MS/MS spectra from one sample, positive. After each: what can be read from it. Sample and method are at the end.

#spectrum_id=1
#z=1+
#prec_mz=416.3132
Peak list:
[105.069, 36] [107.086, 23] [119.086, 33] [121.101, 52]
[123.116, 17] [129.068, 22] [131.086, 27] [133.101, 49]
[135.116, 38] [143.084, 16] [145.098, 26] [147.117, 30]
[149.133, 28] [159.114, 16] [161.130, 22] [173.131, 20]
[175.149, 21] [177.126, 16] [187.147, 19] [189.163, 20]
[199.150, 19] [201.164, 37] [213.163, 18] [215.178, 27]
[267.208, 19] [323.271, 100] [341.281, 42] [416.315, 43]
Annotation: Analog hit: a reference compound | CC(CCC(=O)N(C)CC(=O)O)C1CCC2C3CCC4CC(O)CCC4(C)C3CCC12C | [M+H-H2O]+ | delta -14.0157 | -CH2. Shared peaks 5, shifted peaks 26. Ion formula C26H42NO3+. The formula is firmer than the structure. Retention time: 442 s. Collision energy 15.
Annotated peaks: 105.069 = C8H9+; 107.086 = C8H11+; 119.086 = C9H11+; 121.101 = C9H13+; 131.086 = C10H11+; 133.101 = C10H13+; 135.116 = C10H15+; 147.117 = C11H15+; 149.133 = C11H17+; 175.149 = C13H19+; 177.126 = C12H17O+; 189.163 = C14H21+; 199.150 = C15H19+; 201.164 = C15H21+; 213.163 = C16H21+; 215.178 = C16H23+; 323.271 = C24H35+ loss of C2H7NO3; 416.315 = C26H42NO3+ (precursor)

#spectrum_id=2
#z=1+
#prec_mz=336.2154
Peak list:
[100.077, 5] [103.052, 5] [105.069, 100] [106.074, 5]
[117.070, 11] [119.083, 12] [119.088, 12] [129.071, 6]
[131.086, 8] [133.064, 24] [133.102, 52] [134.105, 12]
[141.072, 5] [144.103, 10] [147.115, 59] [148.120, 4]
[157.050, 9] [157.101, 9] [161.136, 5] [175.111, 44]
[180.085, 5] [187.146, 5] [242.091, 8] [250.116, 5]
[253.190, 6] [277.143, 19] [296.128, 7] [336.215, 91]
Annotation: The ion is C19H30NO4+. Retention time: 390 s. Collision energy 15.
Annotated peaks: 100.077 = C5H10NO+; 105.069 = C8H9+; 117.070 = C9H9+; 129.071 = C10H9+; 131.086 = C10H11+; 133.064 = C9H9O+; 133.102 = C10H13+; 144.103 = C7H14NO2+; 157.050 = C7H9O4+; 157.101 = C12H13+; 175.111 = C12H15O+; 277.143 = C16H21O4+ loss of C3H9N; 336.215 = C19H30NO4+ (precursor)

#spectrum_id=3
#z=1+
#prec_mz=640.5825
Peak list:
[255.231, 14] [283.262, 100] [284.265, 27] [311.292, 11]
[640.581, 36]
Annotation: Ion formula probably C39H78NO5+. Retention time: 574 s. Collision energy 15.
Annotated peaks: 255.231 = C16H31O2+; 283.262 = C18H35O2+; 311.292 = C20H39O2+; 640.581 = C39H78NO5+ (precursor)

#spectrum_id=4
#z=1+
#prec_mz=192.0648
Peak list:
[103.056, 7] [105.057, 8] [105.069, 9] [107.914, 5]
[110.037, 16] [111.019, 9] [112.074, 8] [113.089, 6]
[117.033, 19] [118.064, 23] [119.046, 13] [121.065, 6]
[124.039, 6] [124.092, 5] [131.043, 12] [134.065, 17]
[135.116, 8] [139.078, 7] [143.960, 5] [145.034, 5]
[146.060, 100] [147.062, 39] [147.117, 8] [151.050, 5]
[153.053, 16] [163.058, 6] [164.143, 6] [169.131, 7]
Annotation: The ion is C10H10NO3+. Retention time: 131 s. Collision energy 15.
Annotated peaks: 105.069 = C8H9+ loss of C2HNO3; 117.033 = C8H5O+ loss of C2H5NO2; 118.064 = C8H8N+ loss of C2H2O3; 121.065 = C8H9O+ loss of C2HNO2; 124.039 = C6H6NO2+ loss of C4H4O; 146.060 = C9H8NO+ loss of CH2O2

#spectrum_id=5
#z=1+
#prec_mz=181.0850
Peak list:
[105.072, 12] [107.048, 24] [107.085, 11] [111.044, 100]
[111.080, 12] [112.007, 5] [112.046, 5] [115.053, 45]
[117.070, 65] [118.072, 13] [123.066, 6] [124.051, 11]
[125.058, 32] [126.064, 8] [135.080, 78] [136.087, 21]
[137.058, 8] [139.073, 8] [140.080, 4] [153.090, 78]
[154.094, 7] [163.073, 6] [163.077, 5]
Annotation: Likely formula C10H12O3 ([M+H]+, ion C10H13O3+). Retention time: 207 s. Collision energy 15.
Annotated peaks: 107.048 = C7H7O+ loss of C3H6O2; 107.085 = C8H11+ loss of C2H2O3; 111.044 = C6H7O2+ loss of C4H6O; 111.080 = C7H11O+ loss of C3H2O2; 115.053 = C9H7+ loss of CH6O3; 117.070 = C9H9+ loss of CH2O2 + H2O; 135.080 = C9H11O+ loss of CH2O2; 153.090 = C9H13O2+ loss of CO

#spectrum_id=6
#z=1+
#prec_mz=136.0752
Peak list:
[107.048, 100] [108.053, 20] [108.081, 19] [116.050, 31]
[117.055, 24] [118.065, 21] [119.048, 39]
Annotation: The ion is C8H10NO+. Retention time: 66 s. Collision energy 15.
Annotated peaks: 107.048 = C7H7O+ loss of CH3N; 108.081 = C7H10N+ loss of CO; 118.065 = C8H8N+ loss of H2O

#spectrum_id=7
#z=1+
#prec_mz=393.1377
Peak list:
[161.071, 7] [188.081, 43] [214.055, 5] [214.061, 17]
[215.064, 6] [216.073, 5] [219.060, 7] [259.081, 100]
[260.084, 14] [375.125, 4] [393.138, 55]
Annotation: Likely formula C17H20N4O7 ([M+H]+, ion C17H21N4O7+). Class: Pteridines and derivatives. Retention time: 151 s. Collision energy 15.
Candidates for C17H20N4O7 [M+H]+, with the chance of each: Cc1cc2nc3c(=O)[nH]c(=O)nc-3n(CC(O)C(O)C(O)CO)c2cc1CO: 17%; Riboflavol, Cc1cc2nc3c(=O)n(O)c(=O)nc-3n(CC(O)C(O)C(O)CO)c2cc1C: 10%; Cc1cc2c(nc3c(=O)[nH]c(=O)nc-3n2CC(O)C(O)C(O)CO)c(O)c1C (in silico): 6%; Cc1cc2nc3c(=O)[nH]c(=O)nc-3n(CC(O)C(O)C(O)CO)c2c(O)c1C (in silico): 4%; other: 63%
Annotated peaks: 161.071 = C9H9N2O+; 188.081 = C10H10N3O+; 214.061 = C11H8N3O2+; 219.060 = C7H11N2O6+; 393.138 = C17H21N4O7+ (precursor)

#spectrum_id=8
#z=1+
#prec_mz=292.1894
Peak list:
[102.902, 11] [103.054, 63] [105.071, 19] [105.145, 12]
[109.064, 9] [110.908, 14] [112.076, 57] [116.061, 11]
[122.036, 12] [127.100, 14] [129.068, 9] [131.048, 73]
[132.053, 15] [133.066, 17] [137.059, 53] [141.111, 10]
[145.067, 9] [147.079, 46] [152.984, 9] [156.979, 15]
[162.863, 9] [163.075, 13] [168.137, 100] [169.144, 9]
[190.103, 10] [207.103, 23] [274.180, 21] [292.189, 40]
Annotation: Ion formula probably C17H26NO3+. Retention time: 364 s. Collision energy 15.
Annotated peaks: 103.054 = C8H7+; 105.071 = C8H9+; 109.064 = C7H9O+; 112.076 = C6H10NO+; 131.048 = C9H7O+; 133.066 = C9H9O+; 137.059 = C8H9O2+; 147.079 = C10H11O+; 163.075 = C10H11O2+; 168.137 = C10H18NO+; 207.103 = C12H15O3+ loss of C5H11N; 274.180 = C17H24NO2+ loss of H2O; 292.189 = C17H26NO3+ (precursor)

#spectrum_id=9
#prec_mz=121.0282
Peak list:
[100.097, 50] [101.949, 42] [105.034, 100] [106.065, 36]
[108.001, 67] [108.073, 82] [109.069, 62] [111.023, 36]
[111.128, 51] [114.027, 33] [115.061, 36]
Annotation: Unassigned. Retention time: 170 s. Collision energy 15.

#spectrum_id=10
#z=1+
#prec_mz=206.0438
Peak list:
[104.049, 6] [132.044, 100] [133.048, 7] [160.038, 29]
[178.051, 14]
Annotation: xanthurenic acid, C10H7NO4, [M+H]+, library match (level 2). SMILES c1(C(=O)O)cc(O)c2cccc(O)c2n1. Belongs to Organoheterocyclic compounds / Quinolines and derivatives. Retention time: 116 s. Collision energy 15.
Annotated peaks: 104.049 = C7H6N+; 132.044 = C8H6NO+ loss of C2H2O3; 160.038 = C9H6NO2+ loss of CH2O2; 178.051 = C9H8NO3+ loss of CO

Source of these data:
Instrument: Waters SYNAPT G2-S
